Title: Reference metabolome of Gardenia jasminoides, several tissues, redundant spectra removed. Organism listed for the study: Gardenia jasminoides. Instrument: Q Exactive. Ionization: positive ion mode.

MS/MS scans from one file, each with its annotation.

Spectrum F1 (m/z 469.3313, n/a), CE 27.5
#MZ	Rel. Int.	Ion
97.0654	84	C6H9O+
105.0703	45	C8H9+
107.0859	46	C8H11+
119.0859	65	C9H11+
133.1013	48	C10H13+
145.1013	43	C11H13+
163.0392	57	C9H7O3+
173.0235	50
201.1638	45	C15H21+
215.0704	72	C13H11O3+
259.0966	100	C15H15O4+
277.1072	92
451.3213	67	C30H43O3+
469.3332	65	C30H45O4+ precursor
ID: The ion is C30H45O4+.

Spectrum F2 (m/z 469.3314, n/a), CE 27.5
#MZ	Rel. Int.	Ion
81.0706	61	C6H9+
93.0705	56	C7H9+
95.0861	69	C7H11+
105.0703	69	C8H9+
107.0859	86	C8H11+
119.0858	100	C9H11+
131.0857	56	C10H11+
133.1014	59	C10H13+
145.1013	72	C11H13+
159.1171	53	C12H15+
187.1483	58	C14H19+
201.1640	49	C15H21+
405.3158	50	C29H41O+
469.3336	50	C30H45O4+ precursor
ID: Likely formula C30H44O4 ([M+H]+, ion C30H45O4+). Class: Prenol lipids.
Possible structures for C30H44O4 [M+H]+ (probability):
- 0.08 CC1(C(=O)O)CCC2(C)CCC3(C)C(=C2C1)CC(=O)C1C2(C)CCC(=O)C(C)(C)C2CCC13C
- 0.03 CC1(C)CCC23CCC4(C)C(CCC5C6(C)CC(=O)C(=O)C(C)(C)C6CCC54C)C2C1OC3=O
- 0.89 none of these

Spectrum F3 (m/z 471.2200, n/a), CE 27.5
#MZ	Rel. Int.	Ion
56.9657	1
81.0705	1
97.0653	1
163.0387	1
173.0237	1
201.0374	1
203.0536	1
259.0973	1
260.0998	1
261.1026	1
275.0733	1
333.0792	44	C11H18NaO10+
335.0949	23	C11H20NaO10+
471.2203	100	C21H36NaO10+ precursor
ID: Likely formula C21H36O10 ([M+Na]+, ion C21H36NaO10+).
Possible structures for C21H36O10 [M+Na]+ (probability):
- 0.09 CC(C)=CCCC(C)=CCOC1OC(COC2OC(CO)C(O)C2O)C(O)C(O)C1O
- 0.06 Linalyl beta-vicianoside, C=CC(C)(CCC=C(C)C)OC1OC(COC2OCC(O)C(O)C2O)C(O)C(O)C1O
- 0.05 C=CC(C)(CCC=C(C)C)OC1OC(COC2OC(CO)C(O)C2O)C(O)C(O)C1O
- 0.04 C=CC(C)(CCC=C(C)C)OC1OC(COC2OCC(O)(CO)C2O)C(O)C(O)C1O
- 0.76 none of these

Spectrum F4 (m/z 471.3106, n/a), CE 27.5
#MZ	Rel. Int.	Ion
81.0705	67	C6H9+
93.0705	76	C7H9+
95.0861	90	C7H11+
105.0703	100	C8H9+
107.0860	88	C8H11+
119.0859	93	C9H11+
121.1014	63	C9H13+
131.0857	81	C10H11+
133.1014	65	C10H13+
145.1013	81	C11H13+
157.1013	77	C12H13+
159.1171	60	C12H15+
185.1326	71	C14H17+
405.2792	63
ID: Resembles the [M+H-H2O]+ spectrum of Alisol F 24-acetate (CC(=O)OC(C1CC(C)C2=C3CC(O)C4C5(C)CCC(=O)C(C)(C)C5CCC4(C)C3(C)CC2O1)C(C)(C)O, m/z 513.3575); the precursor differs by -C3H6. Ion formula C29H43O5+. The link is tentative.

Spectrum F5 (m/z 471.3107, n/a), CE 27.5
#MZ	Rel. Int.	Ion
81.0705	63	C6H9+
93.0704	76	C7H9+
95.0861	82	C7H11+
105.0703	74	C8H9+
107.0859	98	C8H11+
119.0858	100	C9H11+
121.1015	61	C9H13+
131.0857	68	C10H11+
133.1013	68	C10H13+
145.1012	88	C11H13+
157.1015	61	C12H13+
159.1170	69	C12H15+
185.1327	82	C14H17+
203.1434	64
ID: Level 3: related to the [M+H-H2O]+ ion of Alisol F 24-acetate, CC(=O)OC(C1CC(C)C2=C3CC(O)C4C5(C)CCC(=O)C(C)(C)C5CCC4(C)C3(C)CC2O1)C(C)(C)O, with -C3H6 (-42.0470 Da). That gives C29H43O5+. The scaffold is a hypothesis.

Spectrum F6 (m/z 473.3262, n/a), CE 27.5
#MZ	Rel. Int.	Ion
69.0343	53	C4H5O+
81.0705	57	C6H9+
93.0704	56	C7H9+
95.0861	100	C7H11+
105.0703	74	C8H9+
107.0859	60	C8H11+
119.0858	81	C9H11+
133.1012	57	C10H13+
145.1012	59	C11H13+
147.1169	61	C11H15+
159.1169	46	C12H15+
437.3032	44
455.3148	50
473.3259	76	C29H45O5+ precursor
ID: Level 3: related to the [M+H-H2O]+ ion of Asiatic Acid, CC1CCC2(C(=O)O)CCC3(C)C(=CCC4C5(C)CC(O)C(O)C(C)(CO)C5CCC43C)C2C1C, with +O -CH2 (+1.9793 Da). That gives C29H45O5+. The scaffold is a hypothesis.

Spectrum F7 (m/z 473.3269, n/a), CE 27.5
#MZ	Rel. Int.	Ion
67.0551	42	C5H7+
81.0706	68	C6H9+
93.0704	63	C7H9+
95.0861	100	C7H11+
105.0704	80	C8H9+
107.0860	60	C8H11+
119.0858	68	C9H11+
121.1015	42	C9H13+
131.0858	43	C10H11+
133.1014	53	C10H13+
145.1013	56	C11H13+
147.1170	56	C11H15+
159.1170	42	C12H15+
473.3267	45	C29H45O5+ precursor
ID: The ion is C29H45O5+.

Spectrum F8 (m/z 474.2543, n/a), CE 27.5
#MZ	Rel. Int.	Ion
55.0551	4	C4H7+
57.0344	8	C3H5O+
57.0707	6	C4H9+
69.0343	16	C4H5O+
73.0292	9	C3H5O2+
85.0291	13	C4H5O2+
87.0446	9	C4H7O2+
89.0603	21	C4H9O2+
97.0289	15	C5H5O2+
101.0966	9	C6H13O+
107.0707	24	C4H11O3+
115.0393	17	C5H7O3+
133.0496	12	C5H9O4+
163.1330	100	C8H19O3+
ID: Likely formula C19H36O12 ([M+NH4]+, ion C19H40NO12+). Class: Organooxygen compounds.

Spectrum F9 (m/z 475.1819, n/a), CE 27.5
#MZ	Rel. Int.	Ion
81.0705	7	C6H9+
99.0810	11	C6H11O+
105.0704	7	C8H9+
117.0338	15	C8H5O+
145.0285	45	C9H5O2+
149.0598	8	C9H9O2+
177.0548	100	C10H9O3+
179.0703	27	C10H11O3+
193.1586	7	C13H21O+
197.0809	9	C10H13O4+
249.0284	9
281.1144	10
291.0389	8
295.1881	18
ID: Likely formula C21H30O12 ([M+H]+, ion C21H31O12+). Class: Fatty Acyls.

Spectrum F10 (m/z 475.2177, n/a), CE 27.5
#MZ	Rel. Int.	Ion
69.0343	8	C4H5O+
85.0291	17	C4H5O2+
99.0809	14	C6H11O+
107.0859	7	C8H11+
118.0655	7
120.0812	9
121.1016	10	C9H13+
127.0390	9	C6H7O3+
146.0600	16
149.0963	13	C10H13O+
191.1434	12	C13H19O+
209.1537	100	C13H21O2+
227.1643	19	C13H23O3+
475.2138	8	C22H35O11+ precursor
ID: Likely formula C22H34O11 ([M+H]+, ion C22H35O11+).

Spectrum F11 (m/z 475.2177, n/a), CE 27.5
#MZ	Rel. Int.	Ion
69.0343	8	C4H5O+
85.0291	17	C4H5O2+
99.0809	14	C6H11O+
107.0859	7	C8H11+
118.0655	7
120.0812	9
121.1016	10	C9H13+
127.0390	9	C6H7O3+
146.0600	16
149.0963	13	C10H13O+
191.1434	12	C13H19O+
209.1537	100	C13H21O2+
227.1643	19	C13H23O3+
475.2138	8	C22H35O11+ precursor
ID: Likely formula C22H34O11 ([M+H]+, ion C22H35O11+).

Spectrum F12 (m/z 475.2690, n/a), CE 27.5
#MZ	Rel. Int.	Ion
55.0551	18	C4H7+
67.0551	23	C5H7+
79.0549	21	C6H7+
81.0706	18	C6H9+
91.0548	15	C7H7+
93.0705	13	C7H9+
97.1017	13	C7H13+
161.0599	20	C10H9O2+
289.1430	13
365.2112	11	C24H29O3+
383.2217	54	C24H31O4+
401.2322	23	C24H33O5+
457.2587	49	C27H37O6+
475.2694	100	C27H39O7+ precursor
ID: The ion is C27H39O7+.
